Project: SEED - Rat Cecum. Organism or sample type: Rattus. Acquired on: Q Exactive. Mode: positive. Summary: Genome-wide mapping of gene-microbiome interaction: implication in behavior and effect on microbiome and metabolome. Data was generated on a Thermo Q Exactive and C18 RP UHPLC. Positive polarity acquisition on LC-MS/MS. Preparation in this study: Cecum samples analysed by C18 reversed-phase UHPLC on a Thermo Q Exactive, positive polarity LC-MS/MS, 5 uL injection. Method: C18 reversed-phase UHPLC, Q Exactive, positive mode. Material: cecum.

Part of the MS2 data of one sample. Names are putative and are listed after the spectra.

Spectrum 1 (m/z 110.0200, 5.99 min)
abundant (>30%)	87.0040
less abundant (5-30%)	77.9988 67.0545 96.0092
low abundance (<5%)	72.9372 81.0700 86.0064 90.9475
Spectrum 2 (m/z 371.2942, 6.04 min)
abundant (>30%)	371.2943 [C25H39O2+ (precursor)] 161.1325 [C12H17+] 95.0855 [C7H11+]
less abundant (5-30%)	147.1167 [C11H15+] 149.1325 [C11H17+] 135.1168 [C10H15+] 81.0700 [C6H9+] 133.1011 [C10H13+] 115.0752 [C6H11O2+] 109.1012 [C8H13+] 175.1478 [C13H19+] 121.1012 [C9H13+] 107.0856 [C8H11+] 215.1796 [C16H23+] 235.1687 [C15H23O2+] 93.0696 [C7H9+] 163.1482 [C12H19+] 119.0854 [C9H11+] 201.1634 [C15H21+] 189.1633 [C14H21+] 145.1011 [C11H13+] 159.1165 [C12H15+] 105.0697 [C8H9+] 289.2159 [C19H29O2+ (loss of C6H10)] 209.1533 [C13H21O2+] 203.1791 [C15H23+] 195.1373 [C12H19O2+] 339.2682 [C24H35O+ (loss of CH4O)]
Spectrum 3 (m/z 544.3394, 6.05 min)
abundant (>30%)	184.0731 [C5H15NO4P+] 104.1069 [C5H14NO+]
less abundant (5-30%)	86.0967 [C5H12N+]
low abundance (<5%)	472.6581 104.8766 60.0812 191.0914 151.9822
Spectrum 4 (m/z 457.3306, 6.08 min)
abundant (>30%)	149.0960 [C10H13O+]
less abundant (5-30%)	411.3256 [C28H43O2+ (loss of CH2O2)] 109.1012 [C8H13+] 187.1481 [C14H19+] 185.1323 [C14H17+] 175.1482 [C13H19+] 189.1637 [C14H21+] 393.3138 [C28H41O+ (loss of CH2O2 + H2O)] 119.0854 [C9H11+] 121.1011 [C9H13+] 95.0854 [C7H11+] 161.1324 [C12H17+] 177.1636 [C13H21+] 217.1581 [C15H21O+] 439.3197 [C29H43O3+ (loss of H2O)] 107.0854 [C8H11+] 233.1536 [C15H21O2+] 145.1009 [C11H13+] 193.1588 [C13H21O+] 173.1325 [C13H17+] 133.1010 [C10H13+] 231.1380 147.1167 [C11H15+] 55.0547 135.1166 [C10H15+] 81.0700 [C6H9+] 201.1635 [C15H21+] 97.0647 [C6H9O+]
Spectrum 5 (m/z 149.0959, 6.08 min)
abundant (>30%)	131.0855 [C10H11+ (loss of H2O)] 149.0962 [C10H13O+ (precursor)] 93.0699 [C7H9+ (loss of C3H4O)] 107.0855 [C8H11+ (loss of C2H2O)] 121.1011 [C9H13+ (loss of CO)] 91.0542 [C7H7+ (loss of C3H6O)]
less abundant (5-30%)	69.0337 [C4H5O+ (loss of C6H8)] 121.0283 105.0697 [C8H9+ (loss of C2H4O)] 81.0700 [C6H9+ (loss of C4H4O)] 79.0544 [C6H7+ (loss of C4H6O)] 129.0697
low abundance (<5%)	116.0622 55.0183 105.0335 119.0853 108.0888 106.0731 123.0808 65.0388 90.9031 121.0644
Spectrum 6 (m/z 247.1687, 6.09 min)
abundant (>30%)	201.1634 [C15H21+ (loss of CH2O2)] 247.1685 [C16H23O2+ (precursor)] 159.1168 [C12H15+ (loss of C4H8O2)]
less abundant (5-30%)	145.1013 [C11H13+] 173.1333 [C13H17+ (loss of C3H6O2)] 124.0873 229.1944 107.0857 [C8H11+] 121.1013 [C9H13+] 119.0857 [C9H11+] 95.0857 [C7H11+] 94.8712
Spectrum 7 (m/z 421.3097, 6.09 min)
abundant (>30%)	421.3095 [C29H41O2+ (precursor)] 187.1481 [C14H19+] 185.1325 [C14H17+] 145.1011 [C11H13+] 95.0855 [C7H11+] 233.1535 [C15H21O2+] 173.1324 [C13H17+] 119.0854 [C9H11+] 121.1010 [C9H13+] 199.1479 [C15H19+]
less abundant (5-30%)	189.1635 [C14H21+] 175.1480 [C13H19+] 231.1375 [C15H19O2+] 147.1165 [C11H15+] 201.1636 [C15H21+] 107.0854 [C8H11+] 81.0700 [C6H9+] 133.1009 [C10H13+] 161.1323 [C12H17+] 109.1010 [C8H13+] 171.1164 [C13H15+] 229.1212 159.1166 [C12H15+] 183.1171 [C14H15+] 131.0853 [C10H11+] 157.1012 [C12H13+] 105.0698 [C8H9+] 135.1169 [C10H15+]
Spectrum 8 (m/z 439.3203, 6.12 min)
abundant (>30%)	439.3195 [C29H43O3+ (precursor)] 187.1481 [C14H19+] 233.1534 161.1325 [C12H17+] 231.1376 [C15H19O2+] 185.1323 [C14H17+] 119.0855 [C9H11+] 175.1481 [C13H19+] 95.0855 [C7H11+] 145.1010 [C11H13+] 121.1011 [C9H13+] 159.1168 [C12H15+] 147.1166 [C11H15+] 107.0854 [C8H11+] 201.1635 [C15H21+] 173.1324 [C13H17+] 421.3103
less abundant (5-30%)	189.1636 [C14H21+] 109.1012 [C8H13+] 199.1480 [C15H19+] 133.1011 [C10H13+] 203.1795 [C15H23+] 81.0700 [C6H9+] 177.1636 [C13H21+] 149.1325 [C11H17+] 207.1374 163.1481 [C12H19+] 135.1167 [C10H15+]
Spectrum 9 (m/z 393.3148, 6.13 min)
abundant (>30%)	393.3145 [C28H41O+ (precursor)] 375.3040 [C28H39+ (loss of H2O)] 163.1479 [C12H19+]
less abundant (5-30%)	95.0854 [C7H11+] 293.2262 [C22H29+] 109.1011 [C8H13+] 121.1010 [C9H13+] 253.1952 [C19H25+] 147.1166 [C11H15+] 185.1324 [C14H17+] 149.1323 [C11H17+] 107.0856 [C8H11+] 81.0700 [C6H9+] 159.1164 [C12H15+] 145.1011 [C11H13+] 175.1488 [C13H19+] 119.0853 [C9H11+] 173.1323 [C13H17+] 123.1167 [C9H15+] 161.1323 [C12H17+] 267.2102 [C20H27+] 93.0699 [C7H9+] 133.1010 [C10H13+] 199.1483 [C15H19+] 135.1165 [C10H15+] 105.0699 [C8H9+] 201.1639 [C15H21+] 177.1641 [C13H21+]
Spectrum 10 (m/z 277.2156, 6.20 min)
abundant (>30%)	277.2158 [C18H29O2+ (precursor)] 121.1011 [C9H13+] 135.1169 [C10H15+] 93.0698 [C7H9+] 107.0855 [C8H11+]
less abundant (5-30%)	79.0543 [C6H7+] 67.0545 [C5H7+] 81.0700 [C6H9+] 95.0856 [C7H11+] 133.1004 [C10H13+] 147.1165 [C11H15+] 149.1324 [C11H17+] 195.1390 119.0853 [C9H11+] 91.9056
Spectrum 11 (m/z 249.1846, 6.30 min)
abundant (>30%)	249.1846 [C16H25O2+ (precursor)]
less abundant (5-30%)	193.1222 [C12H17O2+ (loss of C4H8)] 231.1741 [C16H23O+ (loss of H2O)]
low abundance (<5%)	95.0852 [C7H11+] 161.1318 [C12H17+ (loss of C4H8O2)] 107.0852 [C8H11+] 130.8688 174.0978 70.9834 60.9906 74.0230
Spectrum 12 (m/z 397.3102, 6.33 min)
abundant (>30%)	397.3086 [C27H41O2+ (precursor)] 109.1013 [C8H13+] 159.1169 [C12H15+]
less abundant (5-30%)	161.1326 [C12H17+] 147.1168 [C11H15+] 107.0856 [C8H11+] 135.1166 [C10H15+] 81.0701 [C6H9+] 121.1014 [C9H13+] 95.0856 [C7H11+] 213.1630 [C16H21+] 133.1012 [C10H13+] 105.0698 [C8H9+] 145.1016 [C11H13+] 241.1936 119.0856 [C9H11+] 379.2982 [C27H39O+ (loss of H2O)] 173.1322 [C13H17+] 255.2117 199.1478 [C15H19+] 123.1164 [C9H15+] 187.1487 [C14H19+] 201.1631 [C15H21+] 67.0544 [C5H7+] 97.1006 [C7H13+] 163.1474 [C12H19+]
Spectrum 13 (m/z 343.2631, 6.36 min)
abundant (>30%)	161.1325 [C12H17+] 109.1012 [C8H13+] 60.0448 95.0854 [C7H11+] 343.2644 [C23H35O2+ (precursor)] 121.1012 [C9H13+] 123.1172 [C9H15+] 282.2793 264.2700
less abundant (5-30%)	119.0859 [C9H11+] 81.0702 [C6H9+] 107.0858 [C8H11+] 173.1332 [C13H17+] 221.1548 93.0703 [C7H9+] 159.1172 [C12H15+] 171.1175 [C13H15+] 185.1331 [C14H17+] 175.1484 [C13H19+] 133.1010 [C10H13+] 67.0545 [C5H7+] 283.2828 137.1327 [C10H17+] 157.1012 [C12H13+] 135.1165 [C10H15+] 233.1536 [C15H21O2+] 57.0704 [C4H9+] 147.1171 [C11H15+]
Spectrum 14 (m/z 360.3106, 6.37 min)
abundant (>30%)	60.0448 [C2H6NO+] 282.2788 [C18H36NO+ (loss of C2H6O3)] 342.3001 [C20H40NO3+ (loss of H2O)] 264.2683 [C18H34N+ (loss of C2H8O4)]
less abundant (5-30%)	324.2904 [C20H38NO2+ (loss of 2 H2O)] 102.0552 [C4H8NO2+] 265.2512 86.0600 [C4H8NO+] 300.2904 [C18H38NO2+ (loss of C2H4O2)] 283.2823 95.0856 [C7H11+] 81.0699 [C6H9+] 93.0699 [C7H9+] 121.1010 [C9H13+]
low abundance (<5%)	306.2780 [C20H36NO+ (loss of 3 H2O)] 343.3051 107.0855 [C8H11+] 57.0702 [C4H9+] 83.0858 [C6H11+] 84.0444 [C4H6NO+] 264.2401 252.2667 136.8850 90.0547 71.0858 [C5H11+] 114.0543 97.1010 [C7H13+] 109.1016 [C8H13+]
Spectrum 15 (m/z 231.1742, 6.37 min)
abundant (>30%)	231.1740 [C16H23O+ (precursor)] 185.1325 [C14H17+ (loss of C2H6O)] 171.1171 [C13H15+ (loss of C3H8O)] 145.1012 [C11H13+ (loss of C5H10O)] 157.1009 [C12H13+ (loss of C4H10O)] 97.0647 [C6H9O+] 187.1486 [C14H19+ (loss of C2H4O)] 173.1324 [C13H17+ (loss of C3H6O)] 159.1167 [C12H15+ (loss of C4H8O)]
less abundant (5-30%)	213.1634 [C16H21+ (loss of H2O)] 147.1169 [C11H15+ (loss of C5H8O)] 143.0853 [C11H11+ (loss of C5H12O)] 119.0855 [C9H11+] 131.0854 [C10H11+] 105.0698 [C8H9+] 133.1013 [C10H13+ (loss of C6H10O)] 107.0855 [C8H11+] 81.0700 [C6H9+] 201.1644 [C15H21+ (loss of CH2O)] 121.1007 [C9H13+] 161.1326 [C12H17+ (loss of C4H6O)] 93.0699 [C7H9+] 109.1016 [C8H13+] 156.0926 [C12H12+•] 175.1475 [C13H19+ (loss of C3H4O)] 95.0855 [C7H11+] 175.1118 [C12H15O+ (loss of C4H8)] 91.0544 [C7H7+]
Spectrum 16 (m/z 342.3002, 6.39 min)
abundant (>30%)	60.0448 [C2H6NO+] 342.3008 [C20H40NO3+ (precursor)] 282.2792 [C18H36NO+ (loss of C2H4O2)] 264.2685 [C18H34N+ (loss of C2H6O3)] 109.1011 [C8H13+]
less abundant (5-30%)	121.1012 [C9H13+] 95.0856 [C7H11+] 161.1323 [C12H17+] 81.0700 [C6H9+] 102.0550 [C4H8NO2+] 265.2504 123.1167 [C9H15+] 67.0546 [C5H7+] 300.2896 [C18H38NO2+ (loss of C2H2O)] 79.0546 [C6H7+] 135.1168 [C10H15+] 137.1327 [C10H17+] 84.0447 [C4H6NO+] 324.2889 [C20H38NO2+ (loss of H2O)] 187.1477 [C14H19+]
low abundance (<5%)	175.1488 [C13H19+] 93.0699 [C7H9+] 215.1893 50.0638
Spectrum 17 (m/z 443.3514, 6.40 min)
abundant (>30%)	425.3418 [C29H45O2+ (loss of H2O)] 97.0648 [C6H9O+] 159.1167 [C12H15+] 175.1482 [C13H19+] 95.0855 [C7H11+] 161.1326 [C12H17+] 121.1012 [C9H13+] 107.0855 [C8H11+] 149.1327 [C11H17+] 119.0854 [C9H11+] 173.1325 [C13H17+] 443.3528 [C29H47O3+ (precursor)] 189.1639 [C14H21+] 133.1010 [C10H13+] 147.1165 [C11H15+] 135.1169 [C10H15+] 177.1638 [C13H21+] 81.0700 [C6H9+] 109.1012 [C8H13+] 367.2995 [C26H39O+ (loss of C3H8O2)] 199.1480 [C15H19+] 145.1013 [C11H13+] 193.1586 [C13H21O+]
less abundant (5-30%)	163.1481 [C12H19+] 201.1644 [C15H21+] 157.1015 93.0699 [C7H9+] 187.1485 [C14H19+]
Spectrum 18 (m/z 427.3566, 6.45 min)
abundant (>30%)	219.1745 [C15H23O+] 201.1634 [C15H21+] 161.1326 [C12H17+] 119.0855 [C9H11+] 95.0854 [C7H11+] 189.1634 [C14H21+] 107.0855 [C8H11+]
less abundant (5-30%)	121.1009 [C9H13+] 109.1009 [C8H13+] 149.1326 [C11H17+] 159.1166 [C12H15+] 133.1006 [C10H13+] 135.1167 [C10H15+] 175.1482 [C13H19+] 233.1899 [C16H25O+] 191.1795 [C14H23+] 145.1012 [C11H13+] 147.1166 [C11H15+] 81.0700 [C6H9+] 105.0698 [C8H9+] 203.1437 [C14H19O+] 220.1777 217.1589 [C15H21O+] 215.1796 [C16H23+] 193.1583 [C13H21O+] 177.1635 [C13H21+] 187.1479 [C14H19+] 163.1478 [C12H19+]
Spectrum 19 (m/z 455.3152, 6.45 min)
abundant (>30%)	149.0961 [C10H13O+] 409.3105 [C28H41O2+ (loss of CH2O2)]
less abundant (5-30%)	185.1328 [C14H17+] 455.3130 [C29H43O4+ (precursor)] 83.0494 [C5H7O+] 55.0547 [C4H7+] 187.1483 [C14H19+] 119.0856 [C9H11+] 159.1173 [C12H15+] 205.1595 [C14H21O+] 161.1328 [C12H17+] 121.1014 [C9H13+] 391.3004 [C28H39O+ (loss of CH2O2 + H2O)] 107.0854 [C8H11+] 155.0101 145.1014 [C11H13+] 173.1321 [C13H17+] 147.1168 [C11H15+] 98.9841 437.3052 [C29H41O3+ (loss of H2O)] 133.1008 [C10H13+] 410.3118 150.1002 95.0854 [C7H11+] 175.1473 [C13H19+] 217.1577 [C15H21O+] 231.1391
low abundance (<5%)	233.1526 [C15H21O2+]
Spectrum 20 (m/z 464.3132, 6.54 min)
abundant (>30%)	292.2996 [C20H38N+] 310.3098 [C20H40NO+]
less abundant (5-30%)	446.3036 [C23H45NO5P+ (loss of H2O)] 464.3118 [C23H47NO6P+ (precursor)] 84.0809 [C5H10N+] 95.0855 [C7H11+] 311.3130 407.2548 [C20H40O6P+ (loss of C3H7N)] 67.0546 [C5H7+] 283.9679
Spectrum 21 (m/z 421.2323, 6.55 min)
abundant (>30%)	421.2331 [C18H39NaO7P+ (precursor)] 146.9819 [C2H5NaO4P+]
less abundant (5-30%)	321.1444 [C12H27NaO6P+] 221.0555 [C6H15NaO5P+]
low abundance (<5%)	96.8915 357.8241 55.9002 99.9890
Spectrum 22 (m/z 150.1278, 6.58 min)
abundant (>30%)	150.1275 [C10H16N+ (precursor)]
less abundant (5-30%)	107.0854 [C8H11+ (loss of C2H5N)] 93.0698 [C7H9+ (loss of C3H7N)] 81.0699 [C6H9+ (loss of C4H7N)] 95.0854 [C7H11+ (loss of C3H5N)]
low abundance (<5%)	121.1010 [C9H13+ (loss of CH3N)] 69.0700 [C5H9+ (loss of C5H7N)] 79.0542 [C6H7+ (loss of C4H9N)] 109.0758 67.0543 [C5H7+ (loss of C5H9N)] 125.9658 128.0191

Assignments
1 (110.0200): No annotation.
2 (371.2942): The ion is C25H39O2+. Likely class: Steroids and steroid derivatives. Confidence 1.00.
3 (544.3394): lysophosphatidylcholine; LPC 20:4; C28H50NO7P; [M+H]+. Double-bond position and branching are not determined.
4 (457.3306): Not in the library, but it fragments like Betulonic acid (C=C(C)C1CCC2(C(=O)O)CCC3(C)C(CCC4C5(C)CCC(=O)C(C)(C)C5CCC43C)C12) offset by +1.9793 = +O -CH2. That gives C29H44O4 ([M+H]+). The scaffold is a hypothesis.
5 (149.0959): The ion is C10H13O+. Possibly an in-source product of 4.
6 (247.1687): The ion is C16H23O2+. Confidence 1.00.
7 (421.3097): The ion is C29H41O2+. Confidence 0.99.
8 (439.3203): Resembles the [M+H-H2O]+ spectrum of 3-Hydroxy-11-ursen-28,13-olide (CC1CCC23CCC4(C)C5(C)CCC6C(C)(C)C(O)CCC6(C)C5C=CC4(OC2=O)C3C1C, m/z 437.3414); the precursor differs by +O -CH2. That gives C29H43O3+. The scaffold is a hypothesis. Co-elutes with 4, which gives this ion as a fragment: possibly formed in the source.
9 (393.3148): The ion is C28H41O+. Confidence 0.90. May be an in-source fragment of 4.
10 (277.2156): The ion is C18H29O2+. Likely class: Fatty Acyls. Confidence 1.00.
11 (249.1846): The ion is C16H25O2+. Confidence 0.97.
Chance of each structure for C16H24O2 [M+H]+: CCC1CCC2=C(CCC3(C)C(=O)CCCC23)O1, p=0.22 | CC(C)(C)OC(=O)CC=CC1C2C3CCC(C3)C12, p=0.03 | something else, p=0.75
12 (397.3102): The ion is C27H41O2+. Likely class: Steroids and steroid derivatives.
13 (343.2631): The ion is C23H35O2+. Confidence 0.98.
14 (360.3106): Lipid Cer 20:0;O3 (C20H41NO4, [M+H]+), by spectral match. Sum composition; the individual chains are not resolved.
15 (231.1742): The ion is C16H23O+.
16 (342.3002): The ion is C20H40NO3+.
17 (443.3514): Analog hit: 22-Hydoxy-2-hopen-1-one | CC(C)(O)C1CCC2(C)C1CCC1(C)C2CCC2C3(C)C(=O)C=CC(C)(C)C3CCC21C | [M+H]+ | delta +1.9793 | +O -CH2. So [M+H]+ of C29H46O3. The formula is firmer than the structure.
18 (427.3566): The ion is C29H47O2+. Likely class: Prenol lipids.
19 (455.3152): The ion is C29H43O4+.
20 (464.3132): [M+H]+ of LPE O-18:2, C23H46NO6P.
21 (421.2323): C18H39NaO7P+; most likely C18H39O7P as [M+Na]+. No structure assigned. Likely class: Organic phosphoric acids and derivatives. Confidence 0.98.
Chance of each structure for C18H39O7P [M+Na]+: Tri(butoxyethyl)phosphate, CCCCOCCOP(=O)(OCCOCCCC)OCCOCCCC, p=0.17 | something else, p=0.83
22 (150.1278): The ion is C10H16N+. Confidence 1.00.
